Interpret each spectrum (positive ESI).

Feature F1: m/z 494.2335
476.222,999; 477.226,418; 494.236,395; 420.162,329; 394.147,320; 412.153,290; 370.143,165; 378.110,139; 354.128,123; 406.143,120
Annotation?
Level 4: C25H28FN7O3 | [M+H]+. Elutes at 7.7 min.
Annotated peaks: m/z 378.110 C18H13FN7O2+ | m/z 394.147 C24H17FN5+ | m/z 406.143 C20H17FN7O2+ loss of C5H12O | m/z 476.222 C25H27FN7O2+ loss of H2O

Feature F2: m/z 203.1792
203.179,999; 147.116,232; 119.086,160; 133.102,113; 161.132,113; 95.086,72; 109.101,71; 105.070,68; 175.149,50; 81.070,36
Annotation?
Ion formula C15H23+; adduct and structure open. (p = 1.00). Elutes at 8.0 min.
Annotated peaks: m/z 81.070 C6H9+ | m/z 95.086 C7H11+ | m/z 105.070 C8H9+ loss of C7H14 | m/z 109.101 C8H13+ loss of C7H10 | m/z 119.086 C9H11+ loss of C6H12 | m/z 133.102 C10H13+ loss of C5H10 | m/z 147.116 C11H15+ loss of C4H8 | m/z 161.132 C12H17+ loss of C3H6 | m/z 175.149 C13H19+ loss of C2H4 | m/z 203.179 precursor

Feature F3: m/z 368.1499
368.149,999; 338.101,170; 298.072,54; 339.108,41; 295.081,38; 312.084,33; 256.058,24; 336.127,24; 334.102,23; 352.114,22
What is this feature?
Likely formula C21H21NO5 ([M+H]+, ion C21H22NO5+). Likely class: Quinolines and derivatives. (p = 0.93). Elutes at 7.7 min.
Annotated peaks: m/z 256.058 C14H10NO4+ | m/z 298.072 C16H12NO5+ loss of C5H10 | m/z 312.084 C17H14NO5+ loss of C4H8 | m/z 338.101 C19H16NO5+ loss of C2H6 | m/z 368.149 precursor

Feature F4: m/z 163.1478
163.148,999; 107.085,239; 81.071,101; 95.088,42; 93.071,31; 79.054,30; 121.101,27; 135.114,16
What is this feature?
Ion formula C12H19+; adduct and structure open. (p = 1.00). Elutes at 8.0 min.
Annotated peaks: m/z 79.054 C6H7+ loss of C6H12 | m/z 81.071 C6H9+ loss of C6H10 | m/z 93.071 C7H9+ loss of C5H10 | m/z 107.085 C8H11+ loss of C4H8 | m/z 121.101 C9H13+ loss of C3H6 | m/z 163.148 precursor

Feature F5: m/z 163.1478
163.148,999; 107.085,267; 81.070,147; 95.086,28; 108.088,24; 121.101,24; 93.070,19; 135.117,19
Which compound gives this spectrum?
Ion formula C12H19+; adduct and structure open. (p = 1.00). Elutes at 8.0 min.
Annotated peaks: m/z 81.070 C6H9+ loss of C6H10 | m/z 93.070 C7H9+ loss of C5H10 | m/z 95.086 C7H11+ loss of C5H8 | m/z 107.085 C8H11+ loss of C4H8 | m/z 121.101 C9H13+ loss of C3H6 | m/z 135.117 C10H15+ loss of C2H4 | m/z 163.148 precursor

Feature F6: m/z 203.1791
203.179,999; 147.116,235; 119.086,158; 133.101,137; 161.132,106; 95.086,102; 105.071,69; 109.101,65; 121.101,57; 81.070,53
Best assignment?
Ion formula C15H23+; adduct and structure open. (p = 1.00). Elutes at 8.0 min.
Annotated peaks: m/z 81.070 C6H9+ | m/z 95.086 C7H11+ | m/z 105.071 C8H9+ loss of C7H14 | m/z 109.101 C8H13+ loss of C7H10 | m/z 119.086 C9H11+ loss of C6H12 | m/z 121.101 C9H13+ loss of C6H10 | m/z 133.101 C10H13+ loss of C5H10 | m/z 147.116 C11H15+ loss of C4H8 | m/z 161.132 C12H17+ loss of C3H6 | m/z 203.179 precursor

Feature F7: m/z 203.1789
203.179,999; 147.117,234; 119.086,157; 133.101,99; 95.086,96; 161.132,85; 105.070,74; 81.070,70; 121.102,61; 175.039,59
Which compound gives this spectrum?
Ion formula C15H23+; adduct and structure open. (p = 1.00). Elutes at 8.0 min.
Annotated peaks: m/z 81.070 C6H9+ | m/z 95.086 C7H11+ | m/z 105.070 C8H9+ loss of C7H14 | m/z 119.086 C9H11+ loss of C6H12 | m/z 121.102 C9H13+ loss of C6H10 | m/z 133.101 C10H13+ loss of C5H10 | m/z 147.117 C11H15+ loss of C4H8 | m/z 161.132 C12H17+ loss of C3H6 | m/z 203.179 precursor

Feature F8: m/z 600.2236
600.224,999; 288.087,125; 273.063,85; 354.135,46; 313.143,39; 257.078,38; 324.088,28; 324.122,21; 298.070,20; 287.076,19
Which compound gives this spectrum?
Likely formula C34H33NO9 ([M+H]+, ion C34H34NO9+). Likely class: Quinolines and derivatives. (p = 0.96). Elutes at 7.9 min.
Structure candidates for C34H33NO9 [M+H]+, most likely first: C=CC(C)(C)c1c2c(c(O)c3ccc(=O)oc13)C(c1c(OC)cc(O)c3c(=O)c4ccc(O)c(OC)c4[nH]c13)CC(C)(C)O2 (in silico) (0.14) | not listed (0.86)
Annotated peaks: m/z 257.078 C15H13O4+ | m/z 287.076 C12H15O8+ | m/z 288.087 C15H14NO5+ | m/z 298.070 C16H12NO5+ | m/z 313.143 C19H21O4+ | m/z 324.088 C18H14NO5+ | m/z 324.122 C19H18NO4+ | m/z 354.135 C20H20NO5+ | m/z 600.224 precursor

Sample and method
Sample origin: Citrus sinensis
Instrument: maXis 4G
Preparation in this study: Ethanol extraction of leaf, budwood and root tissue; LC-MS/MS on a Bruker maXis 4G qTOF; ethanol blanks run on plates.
Extract: ethanol
Genotype: rootstock Swingle
Disease rating: 1
Setting: orchard grove
Material: Roots
Strain: Hamlin scion
Health: Survivor
Study: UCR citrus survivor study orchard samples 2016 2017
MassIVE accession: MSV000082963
